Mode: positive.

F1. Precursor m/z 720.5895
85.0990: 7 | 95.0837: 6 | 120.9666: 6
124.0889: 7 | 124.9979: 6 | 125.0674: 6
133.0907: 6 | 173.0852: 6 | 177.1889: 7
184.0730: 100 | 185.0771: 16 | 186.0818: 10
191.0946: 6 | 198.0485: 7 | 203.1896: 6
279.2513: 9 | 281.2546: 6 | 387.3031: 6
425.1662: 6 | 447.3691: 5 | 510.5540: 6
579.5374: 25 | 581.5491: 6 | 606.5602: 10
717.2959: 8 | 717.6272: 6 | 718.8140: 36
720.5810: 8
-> [M+H]+ of PC O-32:0, C40H82NO7P (rule-based lipid annotation). Sum composition; the individual chains are not resolved. Elutes at 666 s.
Peak assignments: 720.5810: C40H83NO7P+ (precursor); 606.5602: C35H77NO4P+; 581.5491: C37H73O4+; 579.5374: C37H71O4+

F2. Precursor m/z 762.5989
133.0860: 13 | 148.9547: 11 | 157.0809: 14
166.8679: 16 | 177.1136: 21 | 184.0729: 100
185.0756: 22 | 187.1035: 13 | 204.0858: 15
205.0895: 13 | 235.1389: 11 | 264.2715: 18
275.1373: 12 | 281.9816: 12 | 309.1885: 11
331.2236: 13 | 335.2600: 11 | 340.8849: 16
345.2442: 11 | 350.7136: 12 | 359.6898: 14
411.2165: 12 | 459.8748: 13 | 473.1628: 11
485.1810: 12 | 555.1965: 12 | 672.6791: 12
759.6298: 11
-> Lipid: PC 34:0 (C42H84NO8P, [M+H]+). Sum composition; the individual chains are not resolved. Elutes at 441 s.
Peak assignments: 205.0895: C15H11N+•; 204.0858: C8H14NO5+

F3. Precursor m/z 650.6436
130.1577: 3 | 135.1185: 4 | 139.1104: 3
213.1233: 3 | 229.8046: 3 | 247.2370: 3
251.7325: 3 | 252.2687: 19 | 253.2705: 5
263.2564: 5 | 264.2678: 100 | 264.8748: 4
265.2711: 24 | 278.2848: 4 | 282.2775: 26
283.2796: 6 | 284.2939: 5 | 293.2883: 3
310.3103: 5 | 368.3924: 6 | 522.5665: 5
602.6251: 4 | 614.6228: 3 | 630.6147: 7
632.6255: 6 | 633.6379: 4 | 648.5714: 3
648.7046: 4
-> Cer 18:1;O2/24:0, C42H83NO3, [M+H]+; ceramide by its class-specific fragments. Elutes at 671 s.
Peak assignments: 602.6251: C41H80NO+ (loss of CH4O2); 310.3103: C20H40NO+; 284.2939: C18H38NO+; 282.2775: C18H36NO+; 264.2678: C18H34N+; 252.2687: C17H34N+

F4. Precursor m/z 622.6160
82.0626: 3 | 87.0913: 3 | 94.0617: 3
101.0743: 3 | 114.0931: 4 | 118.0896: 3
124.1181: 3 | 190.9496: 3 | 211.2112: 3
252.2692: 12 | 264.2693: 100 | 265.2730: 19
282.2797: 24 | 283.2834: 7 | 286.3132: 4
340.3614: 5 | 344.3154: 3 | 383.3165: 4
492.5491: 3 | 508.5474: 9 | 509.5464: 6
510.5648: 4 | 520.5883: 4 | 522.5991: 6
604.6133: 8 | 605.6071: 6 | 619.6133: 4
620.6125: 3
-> Lipid: Cer 18:1;O2/22:0 (C40H79NO3, [M+H]+). Double-bond positions are not determined. Elutes at 769 s.
Peak assignments: 522.5991: C36H76N+; 508.5474: C34H70NO+; 282.2797: C18H36NO+; 264.2693: C18H34N+; 252.2692: C17H34N+

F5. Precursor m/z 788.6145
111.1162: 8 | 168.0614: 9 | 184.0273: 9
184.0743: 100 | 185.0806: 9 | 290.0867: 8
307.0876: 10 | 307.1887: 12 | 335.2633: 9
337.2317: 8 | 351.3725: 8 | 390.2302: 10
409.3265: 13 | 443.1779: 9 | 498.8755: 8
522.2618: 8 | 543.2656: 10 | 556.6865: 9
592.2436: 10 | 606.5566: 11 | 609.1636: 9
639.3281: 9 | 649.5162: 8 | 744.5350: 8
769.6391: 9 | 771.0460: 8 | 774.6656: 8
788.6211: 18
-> [M+H]+ of PC 36:1, C44H86NO8P (rule-based lipid annotation). Elutes at 425 s.
Peak assignments: 788.6211: C44H87NO8P+ (precursor); 649.5162: C36H74O7P+; 390.2302: C23H35O3P+•; 307.1887: C18H27O4+; 111.1162: C8H15+

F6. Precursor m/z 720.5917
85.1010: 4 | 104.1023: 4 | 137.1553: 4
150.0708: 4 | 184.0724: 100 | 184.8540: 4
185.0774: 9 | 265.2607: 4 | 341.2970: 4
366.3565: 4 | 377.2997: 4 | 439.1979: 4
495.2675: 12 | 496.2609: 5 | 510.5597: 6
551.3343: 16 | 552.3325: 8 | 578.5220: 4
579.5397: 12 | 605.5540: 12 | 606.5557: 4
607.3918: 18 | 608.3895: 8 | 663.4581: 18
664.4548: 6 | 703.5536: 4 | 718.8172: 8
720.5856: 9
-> Lipid: PC O-32:0 (C40H82NO7P, [M+H]+). Only the total of carbons and double bonds is known. Elutes at 652 s.
Peak assignments: 720.5856: C40H83NO7P+ (precursor); 510.5597: C34H72NO+

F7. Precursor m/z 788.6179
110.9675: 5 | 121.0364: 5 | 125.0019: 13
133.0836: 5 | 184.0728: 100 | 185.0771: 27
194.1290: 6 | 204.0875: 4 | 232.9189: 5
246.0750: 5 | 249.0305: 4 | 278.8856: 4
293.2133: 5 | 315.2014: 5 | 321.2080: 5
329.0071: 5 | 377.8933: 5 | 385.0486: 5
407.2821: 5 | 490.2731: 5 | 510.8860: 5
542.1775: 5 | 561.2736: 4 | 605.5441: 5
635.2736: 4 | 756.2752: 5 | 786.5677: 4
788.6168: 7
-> Fragments are those of a phosphatidylcholine. Mass fits PC 36:1, C44H86NO8P, as [M+H]+. Only the total of carbons and double bonds is known. Elutes at 422 s.
Peak assignments: 788.6168: C44H87NO8P+ (precursor); 249.0305: C12H10O4P+; 204.0875: C8H14NO5+

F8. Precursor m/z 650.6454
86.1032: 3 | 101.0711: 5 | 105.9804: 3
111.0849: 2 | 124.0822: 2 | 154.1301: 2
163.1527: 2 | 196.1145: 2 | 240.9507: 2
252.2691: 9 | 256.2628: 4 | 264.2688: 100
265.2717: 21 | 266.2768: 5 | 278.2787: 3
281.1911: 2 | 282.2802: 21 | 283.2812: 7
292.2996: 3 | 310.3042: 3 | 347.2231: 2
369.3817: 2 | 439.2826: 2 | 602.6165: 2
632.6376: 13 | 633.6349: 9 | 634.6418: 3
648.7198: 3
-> Lipid: Cer 18:1;O2/24:0 (C42H83NO3, [M+H]+). Double-bond positions are not determined. Elutes at 673 s.
Peak assignments: 282.2802: C18H36NO+; 264.2688: C18H34N+; 252.2691: C17H34N+

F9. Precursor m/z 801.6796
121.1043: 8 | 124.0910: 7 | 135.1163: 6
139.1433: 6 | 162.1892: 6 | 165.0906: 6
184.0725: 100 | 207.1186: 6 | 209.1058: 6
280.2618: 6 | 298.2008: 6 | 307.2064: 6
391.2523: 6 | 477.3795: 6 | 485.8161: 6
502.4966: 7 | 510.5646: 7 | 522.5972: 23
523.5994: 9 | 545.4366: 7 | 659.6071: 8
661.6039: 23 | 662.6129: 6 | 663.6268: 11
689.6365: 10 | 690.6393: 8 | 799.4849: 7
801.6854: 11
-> SM 41:1;O2, C46H93N2O6P, [M+H]+; sphingomyelin by its class-specific fragments. Elutes at 673 s.
Peak assignments: 801.6854: C46H94N2O6P+ (precursor); 659.6071: C40H84O4P+; 522.5972: C36H76N+; 502.4966: C34H64NO+; 477.3795: C25H54N2O4P+; 307.2064: C22H27O+; 280.2618: C18H34NO+; 165.0906: C10H13O2+; 135.1163: C10H15+

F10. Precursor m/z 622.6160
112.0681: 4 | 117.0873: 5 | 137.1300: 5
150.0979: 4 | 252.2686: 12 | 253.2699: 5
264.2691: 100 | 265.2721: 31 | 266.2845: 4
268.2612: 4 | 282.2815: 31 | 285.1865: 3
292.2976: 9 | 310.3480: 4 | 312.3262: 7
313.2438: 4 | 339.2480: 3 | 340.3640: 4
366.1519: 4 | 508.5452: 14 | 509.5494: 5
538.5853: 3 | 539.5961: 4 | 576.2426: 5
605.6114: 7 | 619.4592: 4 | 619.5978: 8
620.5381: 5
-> Cer 18:1;O2/22:0, C40H79NO3, [M+H]+; ceramide by its class-specific fragments. Elutes at 768 s.
Peak assignments: 508.5452: C34H70NO+; 312.3262: C20H42NO+; 292.2976: C20H38N+; 266.2845: C18H36N+; 264.2691: C18H34N+; 252.2686: C17H34N+

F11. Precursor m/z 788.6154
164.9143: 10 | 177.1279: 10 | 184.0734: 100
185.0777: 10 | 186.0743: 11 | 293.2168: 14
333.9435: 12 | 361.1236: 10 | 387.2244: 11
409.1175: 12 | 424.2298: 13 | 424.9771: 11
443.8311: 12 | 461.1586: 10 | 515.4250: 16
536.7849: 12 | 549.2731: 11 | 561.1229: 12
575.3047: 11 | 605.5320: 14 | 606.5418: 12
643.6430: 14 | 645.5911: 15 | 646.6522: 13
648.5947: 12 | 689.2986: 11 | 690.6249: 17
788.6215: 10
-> Lipid: PC 36:1 (C44H86NO8P, [M+H]+). Elutes at 405 s.
Peak assignments: 788.6215: C44H87NO8P+ (precursor); 648.5947: C41H78NO4+; 646.6522: C43H84NO2+; 645.5911: C39H82O4P+; 606.5418: C38H72NO4+; 515.4250: C30H60O4P+; 177.1279: C12H17O+

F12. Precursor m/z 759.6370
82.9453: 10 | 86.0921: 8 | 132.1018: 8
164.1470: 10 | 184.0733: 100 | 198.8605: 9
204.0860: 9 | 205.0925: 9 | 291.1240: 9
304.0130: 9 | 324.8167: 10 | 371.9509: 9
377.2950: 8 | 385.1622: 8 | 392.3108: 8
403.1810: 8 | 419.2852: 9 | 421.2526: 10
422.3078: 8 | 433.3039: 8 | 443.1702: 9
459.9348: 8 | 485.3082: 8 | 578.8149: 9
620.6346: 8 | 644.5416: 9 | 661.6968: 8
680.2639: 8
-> sphingomyelin; SM 38:1;O2; C43H87N2O6P; [M+H]+. Only the total of carbons and double bonds is known. Elutes at 481 s.
Peak assignments: 620.6346: C41H82NO2+; 132.1018: C6H14NO2+

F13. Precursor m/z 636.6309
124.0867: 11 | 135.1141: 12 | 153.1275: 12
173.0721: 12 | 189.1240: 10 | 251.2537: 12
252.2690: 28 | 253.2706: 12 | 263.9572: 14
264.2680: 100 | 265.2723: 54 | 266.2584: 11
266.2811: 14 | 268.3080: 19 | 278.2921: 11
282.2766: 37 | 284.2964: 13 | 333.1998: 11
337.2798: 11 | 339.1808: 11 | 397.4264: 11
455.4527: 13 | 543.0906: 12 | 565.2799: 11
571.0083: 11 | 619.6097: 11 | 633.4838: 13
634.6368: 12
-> Level 3: Cer 18:1;O2/23:0 | C41H81NO3 | [M+H]+. Double-bond positions are not determined. Elutes at 669 s.
Peak assignments: 284.2964: C18H38NO+; 264.2680: C18H34N+; 252.2690: C17H34N+; 153.1275: C10H17O+

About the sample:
Species named by the depositors: Pseudomonas aeruginosa group
Acquired on: maXis
Sample: material: sputum culture in artificial CF medium; setting: pH 7.5
Project: WinCF pH Experiments
